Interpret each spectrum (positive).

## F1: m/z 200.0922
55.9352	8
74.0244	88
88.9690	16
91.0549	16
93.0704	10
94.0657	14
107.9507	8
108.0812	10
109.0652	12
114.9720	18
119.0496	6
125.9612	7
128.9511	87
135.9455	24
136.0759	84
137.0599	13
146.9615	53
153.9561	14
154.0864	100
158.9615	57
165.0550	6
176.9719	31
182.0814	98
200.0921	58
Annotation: The ion is C9H14NO4+. Likely class: Carboxylic acids and derivatives. (p = 0.99). Retention time: 1.6 min.
Peak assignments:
  200.0921 C9H14NO4+ precursor
  182.0814 C9H12NO3+ (loss of H2O)
  165.0550 C9H9O3+ (loss of H2O + NH3)
  154.0864 C8H12NO2+ (loss of CH2O2)
  137.0599 C8H9O2+ (loss of CH5NO2)
  136.0759 C8H10NO+ (loss of CH2O2 + H2O)
  119.0496 C8H7O+ (loss of CH7NO3)
  109.0652 C7H9O+ (loss of C2H5NO3)
  108.0812 C7H10N+ (loss of C2H4O4)
  94.0657 C6H8N+ (loss of C3H6O4)
  93.0704 C7H9+ (loss of C2H5NO4)
  91.0549 C7H7+ (loss of C2H7NO4)
  74.0244 C2H4NO2+ (loss of C7H10O2)

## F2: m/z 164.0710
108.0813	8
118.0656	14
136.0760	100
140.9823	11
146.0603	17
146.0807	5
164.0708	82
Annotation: The ion is C9H10NO2+. (p = 1.00). Retention time: 1.7 min.
Peak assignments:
  164.0708 C9H10NO2+ precursor
  146.0603 C9H8NO+ (loss of H2O)
  136.0760 C8H10NO+ (loss of CO)
  118.0656 C8H8N+ (loss of CH2O2)
  108.0813 C7H10N+ (loss of C2O2)

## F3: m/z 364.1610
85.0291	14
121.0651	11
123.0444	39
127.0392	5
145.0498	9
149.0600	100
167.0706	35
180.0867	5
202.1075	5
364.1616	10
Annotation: Likely formula C15H22O9 ([M+NH4]+, ion C15H26NO9+). (p = 0.99). Retention time: 1.8 min.
Peak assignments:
  364.1616 C15H26NO9+ precursor
  202.1075 C9H16NO4+ (loss of C6H10O5)
  180.0867 C6H14NO5+ (loss of C9H12O4)
  167.0706 C9H11O3+ (loss of C6H15NO6)
  149.0600 C9H9O2+
  145.0498 C6H9O4+
  127.0392 C6H7O3+
  123.0444 C7H7O2+
  121.0651 C8H9O+
  85.0291 C4H5O2+

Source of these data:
Organism or sample type: Piper betle
Instrument: Q Exactive
Material: stem
Data set: Chemotyping of leaf and stem of 5 species of the genus Piper
